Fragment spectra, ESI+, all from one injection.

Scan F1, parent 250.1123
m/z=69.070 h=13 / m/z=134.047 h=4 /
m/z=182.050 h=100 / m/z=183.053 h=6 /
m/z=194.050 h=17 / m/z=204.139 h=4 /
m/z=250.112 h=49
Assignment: Ion formula C11H16N5S+; adduct and structure open. Observed at 215 s.
Peaks:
  m/z 69.070 C5H9+
  m/z 182.050 C6H8N5S+ (C5H8 lost)
  m/z 194.050 C7H8N5S+ (C4H8 lost)
  m/z 250.112 precursor

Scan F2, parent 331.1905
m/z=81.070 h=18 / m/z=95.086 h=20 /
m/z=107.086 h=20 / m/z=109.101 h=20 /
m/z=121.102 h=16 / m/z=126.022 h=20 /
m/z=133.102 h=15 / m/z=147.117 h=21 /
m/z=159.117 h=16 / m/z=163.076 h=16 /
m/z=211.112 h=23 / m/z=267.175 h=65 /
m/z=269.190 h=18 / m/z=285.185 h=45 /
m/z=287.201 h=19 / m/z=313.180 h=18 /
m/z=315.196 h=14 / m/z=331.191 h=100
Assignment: Ion formula C20H27O4+; adduct and structure open. Observed at 216 s.
Peaks:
  m/z 81.070 C6H9+
  m/z 95.086 C7H11+
  m/z 107.086 C8H11+
  m/z 109.101 C8H13+
  m/z 121.102 C9H13+
  m/z 133.102 C10H13+
  m/z 147.117 C11H15+
  m/z 159.117 C12H15+
  m/z 163.076 C10H11O2+
  m/z 211.112 C15H15O+
  m/z 267.175 C19H23O+ (CH2O2 + H2O lost)
  m/z 269.190 C19H25O+ (CH2O3 lost)
  m/z 285.185 C19H25O2+ (CH2O2 lost)
  m/z 287.201 C19H27O2+ (CO2 lost)
  m/z 313.180 C20H25O3+ (H2O lost)
  m/z 331.191 precursor

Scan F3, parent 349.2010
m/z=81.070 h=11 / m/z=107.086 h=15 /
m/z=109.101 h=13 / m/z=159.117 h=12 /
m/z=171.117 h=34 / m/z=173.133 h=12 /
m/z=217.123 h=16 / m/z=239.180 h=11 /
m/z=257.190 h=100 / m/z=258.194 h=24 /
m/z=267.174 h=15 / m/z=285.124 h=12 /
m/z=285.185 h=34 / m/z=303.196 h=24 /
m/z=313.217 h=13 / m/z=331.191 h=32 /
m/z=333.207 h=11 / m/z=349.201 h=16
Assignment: Ion formula C20H29O5+; adduct and structure open. Observed at 217 s.
Peaks:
  m/z 81.070 C6H9+
  m/z 107.086 C8H11+
  m/z 109.101 C8H13+
  m/z 159.117 C12H15+
  m/z 171.117 C13H15+
  m/z 173.133 C13H17+
  m/z 217.123 C14H17O2+
  m/z 239.180 C18H23+
  m/z 257.190 C18H25O+ (C2H4O4 lost)
  m/z 267.174 C19H23O+ (CH6O4 lost)
  m/z 285.185 C19H25O2+ (CH2O2 + H2O lost)
  m/z 303.196 C19H27O3+ (CH2O2 lost)
  m/z 331.191 C20H27O4+ (H2O lost)
  m/z 349.201 precursor

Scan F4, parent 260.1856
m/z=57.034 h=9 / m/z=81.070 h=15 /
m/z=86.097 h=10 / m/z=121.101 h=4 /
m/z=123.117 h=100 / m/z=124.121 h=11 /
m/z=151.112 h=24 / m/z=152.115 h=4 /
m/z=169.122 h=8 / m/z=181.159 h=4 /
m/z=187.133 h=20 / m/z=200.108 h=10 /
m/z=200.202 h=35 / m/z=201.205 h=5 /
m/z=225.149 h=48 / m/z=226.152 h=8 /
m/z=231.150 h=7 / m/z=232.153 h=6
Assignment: Ion formula C13H26NO4+; adduct and structure open. Observed at 218 s.
Peaks:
  m/z 57.034 C3H5O+
  m/z 81.070 C6H9+
  m/z 123.117 C9H15+
  m/z 151.112 C10H15O+
  m/z 169.122 C10H17O2+ (C3H9NO2 lost)
  m/z 187.133 C10H19O3+ (C3H7NO lost)
  m/z 225.149 C13H21O3+ (H2O + NH3 lost)

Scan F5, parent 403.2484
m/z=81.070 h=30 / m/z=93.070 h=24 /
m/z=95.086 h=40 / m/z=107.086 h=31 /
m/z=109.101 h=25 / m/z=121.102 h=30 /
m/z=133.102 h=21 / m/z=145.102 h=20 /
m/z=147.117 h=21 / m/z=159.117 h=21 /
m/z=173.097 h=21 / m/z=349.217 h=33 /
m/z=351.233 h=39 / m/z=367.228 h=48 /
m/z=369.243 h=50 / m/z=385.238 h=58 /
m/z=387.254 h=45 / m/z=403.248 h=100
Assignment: Ion formula C24H35O5+; adduct and structure open. Observed at 219 s.
Peaks:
  m/z 81.070 C6H9+
  m/z 93.070 C7H9+
  m/z 95.086 C7H11+
  m/z 107.086 C8H11+
  m/z 109.101 C8H13+
  m/z 121.102 C9H13+
  m/z 133.102 C10H13+
  m/z 145.102 C11H13+
  m/z 147.117 C11H15+
  m/z 159.117 C12H15+
  m/z 173.097 C12H13O+
  m/z 349.217 C24H29O2+ (3 H2O lost)
  m/z 367.228 C24H31O3+ (2 H2O lost)
  m/z 385.238 C24H33O4+ (H2O lost)
  m/z 403.248 precursor

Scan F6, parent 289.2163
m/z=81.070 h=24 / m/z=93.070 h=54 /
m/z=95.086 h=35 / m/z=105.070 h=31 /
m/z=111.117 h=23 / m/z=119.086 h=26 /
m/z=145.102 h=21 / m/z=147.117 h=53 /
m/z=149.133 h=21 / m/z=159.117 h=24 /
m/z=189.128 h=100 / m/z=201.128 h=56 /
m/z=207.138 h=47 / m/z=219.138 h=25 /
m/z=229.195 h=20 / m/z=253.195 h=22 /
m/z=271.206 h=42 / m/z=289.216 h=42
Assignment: Ion formula C19H29O2+; adduct and structure open. Observed at 219 s.
Peaks:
  m/z 81.070 C6H9+
  m/z 93.070 C7H9+
  m/z 95.086 C7H11+
  m/z 105.070 C8H9+
  m/z 111.117 C8H15+
  m/z 119.086 C9H11+
  m/z 145.102 C11H13+
  m/z 147.117 C11H15+
  m/z 149.133 C11H17+
  m/z 159.117 C12H15+
  m/z 189.128 C13H17O+
  m/z 201.128 C14H17O+ (C5H12O lost)
  m/z 207.138 C13H19O2+ (C6H10 lost)
  m/z 219.138 C14H19O2+ (C5H10 lost)
  m/z 229.195 C17H25+ (C2H4O2 lost)
  m/z 253.195 C19H25+ (2 H2O lost)
  m/z 271.206 C19H27O+ (H2O lost)
  m/z 289.216 precursor

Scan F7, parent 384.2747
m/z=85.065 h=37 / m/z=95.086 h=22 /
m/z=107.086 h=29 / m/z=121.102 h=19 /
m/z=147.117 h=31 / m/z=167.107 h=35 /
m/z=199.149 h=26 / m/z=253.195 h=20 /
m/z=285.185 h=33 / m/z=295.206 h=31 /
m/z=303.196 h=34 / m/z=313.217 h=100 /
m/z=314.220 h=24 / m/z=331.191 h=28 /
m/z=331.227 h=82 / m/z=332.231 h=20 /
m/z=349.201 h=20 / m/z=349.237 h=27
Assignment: C21H38NO5+; most likely C21H34O5 as [M+NH4]+. No structure assigned. Observed at 220 s.
Peaks:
  m/z 85.065 C5H9O+
  m/z 95.086 C7H11+
  m/z 107.086 C8H11+
  m/z 121.102 C9H13+
  m/z 147.117 C11H15+
  m/z 167.107 C10H15O2+
  m/z 199.149 C15H19+
  m/z 253.195 C19H25+
  m/z 285.185 C19H25O2+ (C2H13NO3 lost)
  m/z 295.206 C21H27O+ (H11NO4 lost)
  m/z 303.196 C19H27O3+ (C2H11NO2 lost)
  m/z 313.217 C21H29O2+ (H9NO3 lost)
  m/z 331.227 C21H31O3+ (2 H2O + NH3 lost)
  m/z 349.237 C21H33O4+ (H2O + NH3 lost)
Ranked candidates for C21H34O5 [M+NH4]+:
  CC12CCC(O)CC1CCC1C2C(O)CC2(C)C1CCC2(O)C(=O)CO (9%)
  CC12CCC(O)CC1CCC1C2C(O)C(O)C2(C)C(CC(=O)O)CCC12 (5%)
  CC12CCC(O)CC1(O)CCC1C2CCC2(C)C(C(=O)CO)CCC12O (3%)
  something else (83%)

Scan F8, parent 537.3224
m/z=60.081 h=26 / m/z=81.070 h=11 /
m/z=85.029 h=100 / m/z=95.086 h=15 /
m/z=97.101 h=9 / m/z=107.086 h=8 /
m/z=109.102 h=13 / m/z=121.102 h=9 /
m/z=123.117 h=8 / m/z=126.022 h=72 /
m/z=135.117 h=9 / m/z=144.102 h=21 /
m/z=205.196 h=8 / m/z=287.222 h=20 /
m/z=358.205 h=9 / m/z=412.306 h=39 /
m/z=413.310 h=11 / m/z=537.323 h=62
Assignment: C25H49N2O8S+; most likely C25H48N2O8S as [M+H]+. No structure assigned. Observed at 221 s.
Peaks:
  m/z 60.081 C3H10N+
  m/z 81.070 C6H9+
  m/z 85.029 C4H5O2+
  m/z 95.086 C7H11+
  m/z 97.101 C7H13+
  m/z 107.086 C8H11+
  m/z 109.102 C8H13+
  m/z 121.102 C9H13+
  m/z 123.117 C9H15+
  m/z 126.022 C2H8NO3S+
  m/z 135.117 C10H15+
  m/z 144.102 C7H14NO2+
  m/z 205.196 C15H25+
  m/z 287.222 C16H31O4+
  m/z 358.205 C18H32NO4S+
  m/z 412.306 C23H42NO5+
  m/z 537.323 precursor
Ranked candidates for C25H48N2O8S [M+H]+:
  C[N+](C)(C)CC(CC(=O)[O-])OC(=O)CCCCCCCCCCCCCCC(=O)NCCS(=O)(=O)O (in silico) (21%)
  something else (79%)

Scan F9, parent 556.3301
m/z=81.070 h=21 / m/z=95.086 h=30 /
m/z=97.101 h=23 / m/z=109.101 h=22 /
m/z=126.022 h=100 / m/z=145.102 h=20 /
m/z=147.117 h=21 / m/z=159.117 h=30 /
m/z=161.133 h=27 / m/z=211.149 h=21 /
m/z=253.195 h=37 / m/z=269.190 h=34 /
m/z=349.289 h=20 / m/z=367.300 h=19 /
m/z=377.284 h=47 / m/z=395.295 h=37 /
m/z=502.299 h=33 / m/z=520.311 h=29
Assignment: C29H50NO7S+; most likely C29H49NO7S as [M+H]+. No structure assigned. Observed at 221 s.
Peaks:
  m/z 81.070 C6H9+
  m/z 95.086 C7H11+
  m/z 97.101 C7H13+
  m/z 109.101 C8H13+
  m/z 126.022 C2H8NO3S+
  m/z 145.102 C11H13+
  m/z 147.117 C11H15+
  m/z 159.117 C12H15+
  m/z 161.133 C12H17+
  m/z 211.149 C16H19+
  m/z 253.195 C19H25+
  m/z 269.190 C19H25O+
  m/z 349.289 C26H37+
  m/z 367.300 C26H39O+
  m/z 377.284 C27H37O+
  m/z 395.295 C27H39O2+
  m/z 502.299 C29H44NO4S+ (3 H2O lost)
  m/z 520.311 C29H46NO5S+ (2 H2O lost)

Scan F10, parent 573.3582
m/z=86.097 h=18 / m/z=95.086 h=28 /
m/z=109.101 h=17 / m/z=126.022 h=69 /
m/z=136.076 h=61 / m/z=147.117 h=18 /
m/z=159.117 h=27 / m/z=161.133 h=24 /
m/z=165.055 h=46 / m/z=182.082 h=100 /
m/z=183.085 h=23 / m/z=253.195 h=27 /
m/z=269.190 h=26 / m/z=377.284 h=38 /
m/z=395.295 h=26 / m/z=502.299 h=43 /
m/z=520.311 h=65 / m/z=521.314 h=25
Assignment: C29H53N2O7S+; most likely C29H49NO7S as [M+NH4]+. No structure assigned. Observed at 221 s.
Peaks:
  m/z 86.097 C5H12N+
  m/z 95.086 C7H11+
  m/z 109.101 C8H13+
  m/z 126.022 C2H8NO3S+
  m/z 136.076 C8H10NO+
  m/z 147.117 C11H15+
  m/z 159.117 C12H15+
  m/z 161.133 C12H17+
  m/z 165.055 C9H9O3+
  m/z 182.082 C9H12NO3+
  m/z 253.195 C19H25+
  m/z 269.190 C19H25O+
  m/z 502.299 C29H44NO4S+ (H9NO3 lost)
  m/z 520.311 C29H46NO5S+ (2 H2O + NH3 lost)

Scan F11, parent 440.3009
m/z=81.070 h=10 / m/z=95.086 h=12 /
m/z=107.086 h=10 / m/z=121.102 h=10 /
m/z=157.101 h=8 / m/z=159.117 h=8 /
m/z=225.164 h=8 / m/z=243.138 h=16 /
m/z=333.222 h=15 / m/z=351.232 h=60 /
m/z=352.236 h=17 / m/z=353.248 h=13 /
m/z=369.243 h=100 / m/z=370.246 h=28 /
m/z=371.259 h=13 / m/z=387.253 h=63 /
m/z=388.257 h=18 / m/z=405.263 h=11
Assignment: C24H42NO6+; most likely C24H38O6 as [M+NH4]+. No structure assigned. Observed at 222 s.
Peaks:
  m/z 81.070 C6H9+
  m/z 95.086 C7H11+
  m/z 107.086 C8H11+
  m/z 121.102 C9H13+
  m/z 157.101 C12H13+
  m/z 159.117 C12H15+
  m/z 225.164 C17H21+
  m/z 351.232 C24H31O2+ (H11NO4 lost)
  m/z 369.243 C24H33O3+ (H9NO3 lost)
  m/z 387.253 C24H35O4+ (2 H2O + NH3 lost)
  m/z 405.263 C24H37O5+ (H2O + NH3 lost)
Ranked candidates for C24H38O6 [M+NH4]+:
  CC(CCC(=O)O)C1CCC2C3C(=O)C(O)C4CC(O)CCC4(C)C3CC(O)C12C (8%)
  CC(CCC(=O)O)C1CCC2C3C(O)CC4CC(O)CCC4(C)C3C(O)C(=O)C12C (5%)
  something else (87%)

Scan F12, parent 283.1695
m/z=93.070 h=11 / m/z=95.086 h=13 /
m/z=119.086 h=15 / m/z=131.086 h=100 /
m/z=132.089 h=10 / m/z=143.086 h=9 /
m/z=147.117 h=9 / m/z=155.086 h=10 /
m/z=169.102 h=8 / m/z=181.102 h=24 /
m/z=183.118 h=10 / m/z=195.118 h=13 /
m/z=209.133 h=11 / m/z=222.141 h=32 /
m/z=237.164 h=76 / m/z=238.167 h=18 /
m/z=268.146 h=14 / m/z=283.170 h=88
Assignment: Ion formula C19H23O2+; adduct and structure open. Observed at 223 s.
Peaks:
  m/z 93.070 C7H9+
  m/z 95.086 C7H11+
  m/z 119.086 C9H11+
  m/z 131.086 C10H11+
  m/z 143.086 C11H11+
  m/z 147.117 C11H15+
  m/z 155.086 C12H11+
  m/z 169.102 C13H13+
  m/z 181.102 C14H13+
  m/z 183.118 C14H15+
  m/z 195.118 C15H15+ (C4H8O2 lost)
  m/z 209.133 C16H17+ (C3H6O2 lost)
  m/z 222.141 C17H18+•
  m/z 237.164 C18H21+ (CH2O2 lost)
  m/z 268.146 C18H20O2+•
  m/z 283.170 precursor

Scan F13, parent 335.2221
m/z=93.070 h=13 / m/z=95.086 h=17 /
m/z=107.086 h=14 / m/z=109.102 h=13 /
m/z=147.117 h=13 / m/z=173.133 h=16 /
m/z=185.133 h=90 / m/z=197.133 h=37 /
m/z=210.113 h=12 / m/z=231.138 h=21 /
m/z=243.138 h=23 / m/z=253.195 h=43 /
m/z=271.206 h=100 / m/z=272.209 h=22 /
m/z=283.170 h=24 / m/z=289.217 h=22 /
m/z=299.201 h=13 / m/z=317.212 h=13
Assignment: Ion formula C20H31O4+; adduct and structure open. Observed at 223 s.
Peaks:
  m/z 93.070 C7H9+
  m/z 95.086 C7H11+
  m/z 107.086 C8H11+
  m/z 109.102 C8H13+
  m/z 147.117 C11H15+
  m/z 173.133 C13H17+
  m/z 185.133 C14H17+
  m/z 231.138 C15H19O2+
  m/z 253.195 C19H25+ (CH6O4 lost)
  m/z 271.206 C19H27O+ (CH2O2 + H2O lost)
  m/z 283.170 C19H23O2+ (CH8O2 lost)
  m/z 289.217 C19H29O2+ (CH2O2 lost)
  m/z 299.201 C20H27O2+ (2 H2O lost)
  m/z 317.212 C20H29O3+ (H2O lost)

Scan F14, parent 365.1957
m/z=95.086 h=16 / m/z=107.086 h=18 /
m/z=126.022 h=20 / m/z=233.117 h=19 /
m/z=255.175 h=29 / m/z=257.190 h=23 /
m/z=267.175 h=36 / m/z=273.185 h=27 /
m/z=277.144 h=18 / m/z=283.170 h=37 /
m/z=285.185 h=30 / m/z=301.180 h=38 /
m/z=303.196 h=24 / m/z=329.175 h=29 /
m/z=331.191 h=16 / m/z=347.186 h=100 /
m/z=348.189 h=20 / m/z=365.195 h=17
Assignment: C20H29O6+; most likely C20H28O6 as [M+H]+. No structure assigned. Observed at 223 s.
Peaks:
  m/z 95.086 C7H11+
  m/z 107.086 C8H11+
  m/z 233.117 C14H17O3+
  m/z 255.175 C18H23O+
  m/z 257.190 C18H25O+
  m/z 267.175 C19H23O+ (CH6O5 lost)
  m/z 273.185 C18H25O2+ (C2H4O4 lost)
  m/z 277.144 C16H21O4+ (C4H8O2 lost)
  m/z 283.170 C19H23O2+ (CH6O4 lost)
  m/z 285.185 C19H25O2+ (CH4O4 lost)
  m/z 301.180 C19H25O3+ (CH2O2 + H2O lost)
  m/z 303.196 C19H27O3+ (CH2O3 lost)
  m/z 329.175 C20H25O4+ (2 H2O lost)
  m/z 347.186 C20H27O5+ (H2O lost)
  m/z 365.195 precursor

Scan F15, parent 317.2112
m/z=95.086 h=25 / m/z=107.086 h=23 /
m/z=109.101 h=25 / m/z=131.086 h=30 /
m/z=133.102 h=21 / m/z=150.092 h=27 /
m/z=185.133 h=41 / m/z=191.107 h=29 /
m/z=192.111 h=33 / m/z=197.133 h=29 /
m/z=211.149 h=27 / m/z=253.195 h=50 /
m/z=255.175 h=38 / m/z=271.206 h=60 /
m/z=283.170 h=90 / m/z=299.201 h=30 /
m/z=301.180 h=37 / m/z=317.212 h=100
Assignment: Ion formula C20H29O3+; adduct and structure open. Observed at 223 s.
Peaks:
  m/z 95.086 C7H11+
  m/z 107.086 C8H11+
  m/z 109.101 C8H13+
  m/z 131.086 C10H11+
  m/z 133.102 C10H13+
  m/z 185.133 C14H17+
  m/z 191.107 C12H15O2+
  m/z 197.133 C15H17+
  m/z 211.149 C16H19+
  m/z 253.195 C19H25+ (CH2O2 + H2O lost)
  m/z 255.175 C18H23O+ (C2H6O2 lost)
  m/z 271.206 C19H27O+ (CH2O2 lost)
  m/z 283.170 C19H23O2+ (CH6O lost)
  m/z 299.201 C20H27O2+ (H2O lost)
  m/z 301.180 C19H25O3+ (CH4 lost)
  m/z 317.212 precursor

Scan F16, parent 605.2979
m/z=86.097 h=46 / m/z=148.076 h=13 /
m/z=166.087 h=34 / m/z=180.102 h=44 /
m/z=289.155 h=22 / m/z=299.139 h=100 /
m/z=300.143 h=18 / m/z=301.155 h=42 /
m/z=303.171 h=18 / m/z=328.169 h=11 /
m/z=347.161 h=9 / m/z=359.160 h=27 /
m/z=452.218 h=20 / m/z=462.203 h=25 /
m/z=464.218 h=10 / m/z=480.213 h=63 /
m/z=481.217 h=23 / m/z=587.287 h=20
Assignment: C33H41N4O7+; most likely C33H40N4O7 as [M+H]+. No structure assigned. Observed at 223 s.
Peaks:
  m/z 86.097 C5H12N+
  m/z 148.076 C9H10NO+
  m/z 166.087 C9H12NO2+
  m/z 180.102 C10H14NO2+
  m/z 289.155 C16H21N2O3+
  m/z 299.139 C17H19N2O3+
  m/z 301.155 C17H21N2O3+
  m/z 303.171 C17H23N2O3+
  m/z 347.161 C18H23N2O5+
  m/z 359.160 C19H23N2O5+
  m/z 452.218 C25H30N3O5+
  m/z 462.203 C26H28N3O5+
  m/z 464.218 C26H30N3O5+
  m/z 480.213 C26H30N3O6+
  m/z 587.287 C33H39N4O6+ (H2O lost)

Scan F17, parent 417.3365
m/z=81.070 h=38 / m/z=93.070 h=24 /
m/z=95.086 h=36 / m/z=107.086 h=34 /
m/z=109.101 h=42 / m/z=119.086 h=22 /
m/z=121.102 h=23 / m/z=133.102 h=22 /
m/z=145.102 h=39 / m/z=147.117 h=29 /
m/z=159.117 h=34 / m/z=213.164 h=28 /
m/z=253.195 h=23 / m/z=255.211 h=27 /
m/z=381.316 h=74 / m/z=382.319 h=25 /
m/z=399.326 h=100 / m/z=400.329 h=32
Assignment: Ion formula C27H45O3+; adduct and structure open. Observed at 224 s.
Peaks:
  m/z 81.070 C6H9+
  m/z 93.070 C7H9+
  m/z 95.086 C7H11+
  m/z 107.086 C8H11+
  m/z 109.101 C8H13+
  m/z 119.086 C9H11+
  m/z 121.102 C9H13+
  m/z 133.102 C10H13+
  m/z 145.102 C11H13+
  m/z 147.117 C11H15+
  m/z 159.117 C12H15+
  m/z 213.164 C16H21+
  m/z 255.211 C19H27+
  m/z 381.316 C27H41O+ (2 H2O lost)
  m/z 399.326 C27H43O2+ (H2O lost)

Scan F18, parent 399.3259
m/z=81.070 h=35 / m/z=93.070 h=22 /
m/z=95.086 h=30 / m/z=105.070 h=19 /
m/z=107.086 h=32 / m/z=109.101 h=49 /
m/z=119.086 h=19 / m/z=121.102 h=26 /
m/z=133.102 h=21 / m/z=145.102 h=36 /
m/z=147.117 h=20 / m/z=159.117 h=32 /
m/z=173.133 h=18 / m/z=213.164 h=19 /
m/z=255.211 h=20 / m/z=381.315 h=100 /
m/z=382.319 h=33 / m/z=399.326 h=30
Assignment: Ion formula C27H43O2+; adduct and structure open. Possibly an in-source product of F17. Observed at 224 s.
Peaks:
  m/z 81.070 C6H9+
  m/z 93.070 C7H9+
  m/z 95.086 C7H11+
  m/z 105.070 C8H9+
  m/z 107.086 C8H11+
  m/z 109.101 C8H13+
  m/z 119.086 C9H11+
  m/z 121.102 C9H13+
  m/z 133.102 C10H13+
  m/z 145.102 C11H13+
  m/z 147.117 C11H15+
  m/z 159.117 C12H15+
  m/z 173.133 C13H17+
  m/z 213.164 C16H21+
  m/z 255.211 C19H27+
  m/z 381.315 C27H41O+ (H2O lost)
  m/z 399.326 precursor

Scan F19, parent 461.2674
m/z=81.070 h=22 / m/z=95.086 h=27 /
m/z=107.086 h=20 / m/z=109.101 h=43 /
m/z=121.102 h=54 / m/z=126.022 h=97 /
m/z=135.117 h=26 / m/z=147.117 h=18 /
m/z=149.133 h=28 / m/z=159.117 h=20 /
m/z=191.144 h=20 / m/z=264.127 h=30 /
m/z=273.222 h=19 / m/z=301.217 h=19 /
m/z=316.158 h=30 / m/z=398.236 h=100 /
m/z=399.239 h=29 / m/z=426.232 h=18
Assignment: C22H41N2O6S+; most likely C22H37NO6S as [M+NH4]+. No structure assigned. Observed at 224 s.
Peaks:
  m/z 81.070 C6H9+
  m/z 95.086 C7H11+
  m/z 107.086 C8H11+
  m/z 109.101 C8H13+
  m/z 121.102 C9H13+
  m/z 126.022 C2H8NO3S+
  m/z 135.117 C10H15+
  m/z 147.117 C11H15+
  m/z 149.133 C11H17+
  m/z 159.117 C12H15+
  m/z 191.144 C13H19O+
  m/z 264.127 C11H22NO4S+
  m/z 273.222 C19H29O+
  m/z 301.217 C20H29O2+
  m/z 316.158 C15H26NO4S+
  m/z 398.236 C21H36NO4S+ (CH5NO2 lost)
  m/z 426.232 C22H36NO5S+ (H2O + NH3 lost)

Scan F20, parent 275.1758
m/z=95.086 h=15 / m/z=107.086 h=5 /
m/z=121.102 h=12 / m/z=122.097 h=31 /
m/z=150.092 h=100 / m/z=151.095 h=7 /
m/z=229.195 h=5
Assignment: Ion formula C16H23N2O2+; adduct and structure open. Observed at 225 s.
Peaks:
  m/z 95.086 C7H11+
  m/z 107.086 C8H11+
  m/z 121.102 C9H13+
  m/z 122.097 C8H12N+
  m/z 150.092 C9H12NO+

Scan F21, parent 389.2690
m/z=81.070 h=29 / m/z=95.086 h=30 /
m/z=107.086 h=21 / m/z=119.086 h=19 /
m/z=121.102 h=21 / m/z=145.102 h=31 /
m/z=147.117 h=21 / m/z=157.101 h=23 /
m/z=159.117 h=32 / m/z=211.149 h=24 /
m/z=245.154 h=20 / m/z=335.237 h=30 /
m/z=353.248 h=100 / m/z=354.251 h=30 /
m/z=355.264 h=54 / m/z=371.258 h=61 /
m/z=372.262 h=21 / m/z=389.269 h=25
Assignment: Ion formula C24H37O4+; adduct and structure open. Likely class: Steroids and steroid derivatives. Observed at 225 s.
Peaks:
  m/z 81.070 C6H9+
  m/z 95.086 C7H11+
  m/z 107.086 C8H11+
  m/z 119.086 C9H11+
  m/z 121.102 C9H13+
  m/z 145.102 C11H13+
  m/z 147.117 C11H15+
  m/z 157.101 C12H13+
  m/z 159.117 C12H15+
  m/z 211.149 C16H19+
  m/z 245.154 C16H21O2+
  m/z 335.237 C24H31O+ (3 H2O lost)
  m/z 353.248 C24H33O2+ (2 H2O lost)
  m/z 371.258 C24H35O3+ (H2O lost)
  m/z 389.269 precursor

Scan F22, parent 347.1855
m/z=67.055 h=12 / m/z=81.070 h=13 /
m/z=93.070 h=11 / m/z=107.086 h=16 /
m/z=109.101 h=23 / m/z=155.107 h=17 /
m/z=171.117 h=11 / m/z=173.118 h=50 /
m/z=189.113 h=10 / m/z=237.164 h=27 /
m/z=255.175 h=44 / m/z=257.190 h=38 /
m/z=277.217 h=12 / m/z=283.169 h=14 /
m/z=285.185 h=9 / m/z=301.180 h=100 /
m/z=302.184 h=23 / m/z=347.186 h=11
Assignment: Ion formula C20H27O5+; adduct and structure open. Observed at 227 s.
Peaks:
  m/z 67.055 C5H7+
  m/z 81.070 C6H9+
  m/z 93.070 C7H9+
  m/z 107.086 C8H11+
  m/z 109.101 C8H13+
  m/z 155.107 C9H15O2+
  m/z 171.117 C13H15+
  m/z 173.118 C9H17O3+
  m/z 189.113 C9H17O4+
  m/z 237.164 C18H21+
  m/z 255.175 C18H23O+ (C2H4O4 lost)
  m/z 257.190 C18H25O+ (C2H2O4 lost)
  m/z 283.169 C19H23O2+ (CH2O2 + H2O lost)
  m/z 285.185 C19H25O2+ (CH2O3 lost)
  m/z 301.180 C19H25O3+ (CH2O2 lost)
  m/z 347.186 precursor

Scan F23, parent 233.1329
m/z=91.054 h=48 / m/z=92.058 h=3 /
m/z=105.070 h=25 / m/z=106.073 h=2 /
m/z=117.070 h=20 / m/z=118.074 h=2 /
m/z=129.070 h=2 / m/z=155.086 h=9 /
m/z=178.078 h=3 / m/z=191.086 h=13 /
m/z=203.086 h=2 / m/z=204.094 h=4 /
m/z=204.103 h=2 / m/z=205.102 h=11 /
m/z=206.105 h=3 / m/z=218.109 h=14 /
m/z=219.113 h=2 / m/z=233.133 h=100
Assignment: Ion formula C18H17+; adduct and structure open. Observed at 227 s.
Peaks:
  m/z 91.054 C7H7+
  m/z 105.070 C8H9+
  m/z 117.070 C9H9+
  m/z 129.070 C10H9+
  m/z 155.086 C12H11+ (C6H6 lost)
  m/z 191.086 C15H11+ (C3H6 lost)
  m/z 203.086 C16H11+ (C2H6 lost)
  m/z 205.102 C16H13+ (C2H4 lost)
  m/z 218.109 C17H14+•
  m/z 233.133 precursor

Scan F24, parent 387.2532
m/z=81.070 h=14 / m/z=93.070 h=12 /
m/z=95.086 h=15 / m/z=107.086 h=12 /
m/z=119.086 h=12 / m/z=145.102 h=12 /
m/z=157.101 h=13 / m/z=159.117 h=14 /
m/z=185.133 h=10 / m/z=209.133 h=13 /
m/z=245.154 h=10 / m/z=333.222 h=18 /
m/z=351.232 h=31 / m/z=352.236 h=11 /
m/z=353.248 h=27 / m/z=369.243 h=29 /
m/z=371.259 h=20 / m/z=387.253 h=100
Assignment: Ion formula C24H35O4+; adduct and structure open. Possibly formed in the source. Observed at 228 s.
Peaks:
  m/z 81.070 C6H9+
  m/z 93.070 C7H9+
  m/z 95.086 C7H11+
  m/z 107.086 C8H11+
  m/z 119.086 C9H11+
  m/z 145.102 C11H13+
  m/z 157.101 C12H13+
  m/z 159.117 C12H15+
  m/z 185.133 C14H17+
  m/z 209.133 C16H17+
  m/z 245.154 C16H21O2+
  m/z 333.222 C24H29O+ (3 H2O lost)
  m/z 351.232 C24H31O2+ (2 H2O lost)
  m/z 369.243 C24H33O3+ (H2O lost)
  m/z 387.253 precursor

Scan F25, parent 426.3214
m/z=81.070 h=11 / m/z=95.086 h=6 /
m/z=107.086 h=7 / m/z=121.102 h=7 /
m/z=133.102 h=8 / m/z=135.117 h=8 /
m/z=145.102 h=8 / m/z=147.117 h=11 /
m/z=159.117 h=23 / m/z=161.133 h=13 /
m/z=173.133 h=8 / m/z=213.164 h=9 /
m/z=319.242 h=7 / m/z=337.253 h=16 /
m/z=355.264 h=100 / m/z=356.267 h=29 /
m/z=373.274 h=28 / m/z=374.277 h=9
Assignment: [M+NH4]+ of C24H40O5. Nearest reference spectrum cholic acid, CC(CCC(=O)O)C1CCC2C3C(O)CC4CC(O)CCC4(C)C3CC(O)C12C; the fit is partial, so an isomer is as likely. Observed at 229 s.
Peaks:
  m/z 81.070 C6H9+
  m/z 95.086 C7H11+
  m/z 107.086 C8H11+
  m/z 121.102 C9H13+
  m/z 133.102 C10H13+
  m/z 135.117 C10H15+
  m/z 145.102 C11H13+
  m/z 147.117 C11H15+
  m/z 159.117 C12H15+
  m/z 161.133 C12H17+
  m/z 173.133 C13H17+
  m/z 213.164 C16H21+
  m/z 337.253 C24H33O+ (H11NO4 lost)
  m/z 355.264 C24H35O2+ (H9NO3 lost)
  m/z 373.274 C24H37O3+ (2 H2O + NH3 lost)

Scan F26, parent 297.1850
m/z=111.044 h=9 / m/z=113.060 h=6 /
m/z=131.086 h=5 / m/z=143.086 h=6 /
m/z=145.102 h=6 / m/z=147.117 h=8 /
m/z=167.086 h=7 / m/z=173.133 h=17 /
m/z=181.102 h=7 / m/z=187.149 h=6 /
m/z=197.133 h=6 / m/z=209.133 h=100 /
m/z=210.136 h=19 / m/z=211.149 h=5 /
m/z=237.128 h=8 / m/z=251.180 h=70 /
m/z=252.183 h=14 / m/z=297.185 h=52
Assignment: Ion formula C20H25O2+; adduct and structure open. Observed at 229 s.
Peaks:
  m/z 111.044 C6H7O2+
  m/z 113.060 C6H9O2+
  m/z 131.086 C10H11+
  m/z 143.086 C11H11+
  m/z 145.102 C11H13+
  m/z 147.117 C11H15+
  m/z 167.086 C13H11+
  m/z 173.133 C13H17+
  m/z 181.102 C14H13+
  m/z 187.149 C14H19+
  m/z 197.133 C15H17+
  m/z 209.133 C16H17+ (C4H8O2 lost)
  m/z 211.149 C16H19+ (C4H6O2 lost)
  m/z 237.128 C17H17O+ (C3H8O lost)
  m/z 251.180 C19H23+ (CH2O2 lost)
  m/z 297.185 precursor

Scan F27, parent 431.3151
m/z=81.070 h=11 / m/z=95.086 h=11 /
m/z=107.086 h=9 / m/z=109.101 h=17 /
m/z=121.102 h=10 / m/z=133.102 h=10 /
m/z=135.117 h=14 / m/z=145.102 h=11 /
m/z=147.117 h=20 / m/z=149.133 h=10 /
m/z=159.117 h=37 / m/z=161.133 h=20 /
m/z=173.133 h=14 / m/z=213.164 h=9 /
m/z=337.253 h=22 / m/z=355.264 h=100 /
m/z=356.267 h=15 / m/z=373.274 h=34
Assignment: Ion formula C27H43O4+; adduct and structure open. Observed at 229 s.
Peaks:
  m/z 81.070 C6H9+
  m/z 95.086 C7H11+
  m/z 107.086 C8H11+
  m/z 109.101 C8H13+
  m/z 121.102 C9H13+
  m/z 133.102 C10H13+
  m/z 135.117 C10H15+
  m/z 145.102 C11H13+
  m/z 147.117 C11H15+
  m/z 149.133 C11H17+
  m/z 159.117 C12H15+
  m/z 161.133 C12H17+
  m/z 173.133 C13H17+
  m/z 213.164 C16H21+
  m/z 337.253 C24H33O+ (C3H10O3 lost)
  m/z 355.264 C24H35O2+ (C3H8O2 lost)
  m/z 373.274 C24H37O3+ (C3H6O lost)

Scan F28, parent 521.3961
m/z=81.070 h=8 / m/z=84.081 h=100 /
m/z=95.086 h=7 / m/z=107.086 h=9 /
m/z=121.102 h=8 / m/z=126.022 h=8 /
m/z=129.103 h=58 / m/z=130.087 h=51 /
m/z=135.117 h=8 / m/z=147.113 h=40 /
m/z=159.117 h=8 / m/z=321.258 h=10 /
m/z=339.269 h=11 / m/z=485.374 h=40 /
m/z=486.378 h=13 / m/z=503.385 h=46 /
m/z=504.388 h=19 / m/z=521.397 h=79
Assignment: C30H53N2O5+; most likely C30H52N2O5 as [M+H]+. No structure assigned. Observed at 230 s.
Peaks:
  m/z 81.070 C6H9+
  m/z 84.081 C5H10N+
  m/z 95.086 C7H11+
  m/z 107.086 C8H11+
  m/z 121.102 C9H13+
  m/z 129.103 C6H13N2O+
  m/z 130.087 C6H12NO2+
  m/z 135.117 C10H15+
  m/z 147.113 C6H15N2O2+
  m/z 159.117 C12H15+
  m/z 485.374 C30H49N2O3+ (2 H2O lost)
  m/z 503.385 C30H51N2O4+ (H2O lost)
  m/z 521.397 precursor

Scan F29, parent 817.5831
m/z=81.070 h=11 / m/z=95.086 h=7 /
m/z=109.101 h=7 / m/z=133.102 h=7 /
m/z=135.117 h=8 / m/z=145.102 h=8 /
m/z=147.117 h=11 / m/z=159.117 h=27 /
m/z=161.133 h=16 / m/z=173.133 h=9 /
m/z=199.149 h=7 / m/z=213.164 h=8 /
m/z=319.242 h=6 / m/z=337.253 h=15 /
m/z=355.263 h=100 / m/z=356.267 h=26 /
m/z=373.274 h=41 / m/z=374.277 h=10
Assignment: Ion formula C48H81O10+; adduct and structure open. Observed at 231 s.
Peaks:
  m/z 81.070 C6H9+
  m/z 95.086 C7H11+
  m/z 109.101 C8H13+
  m/z 133.102 C10H13+
  m/z 135.117 C10H15+
  m/z 145.102 C11H13+
  m/z 147.117 C11H15+
  m/z 159.117 C12H15+
  m/z 161.133 C12H17+
  m/z 173.133 C13H17+
  m/z 199.149 C15H19+
  m/z 213.164 C16H21+
  m/z 319.242 C24H31+
  m/z 337.253 C24H33O+
  m/z 355.263 C24H35O2+
  m/z 373.274 C24H37O3+
Ranked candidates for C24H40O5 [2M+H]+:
  Muricholic acid, CC(CCC(=O)O)C1CCC2C3C(O)C(O)C4CC(O)CCC4(C)C3CCC12C (30%)
  something else (70%)

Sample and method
Organism: Mus musculus
Acquired on: Q Exactive
Sample: material: feces
Title: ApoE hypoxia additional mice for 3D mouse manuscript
Tags: bile acids, murine
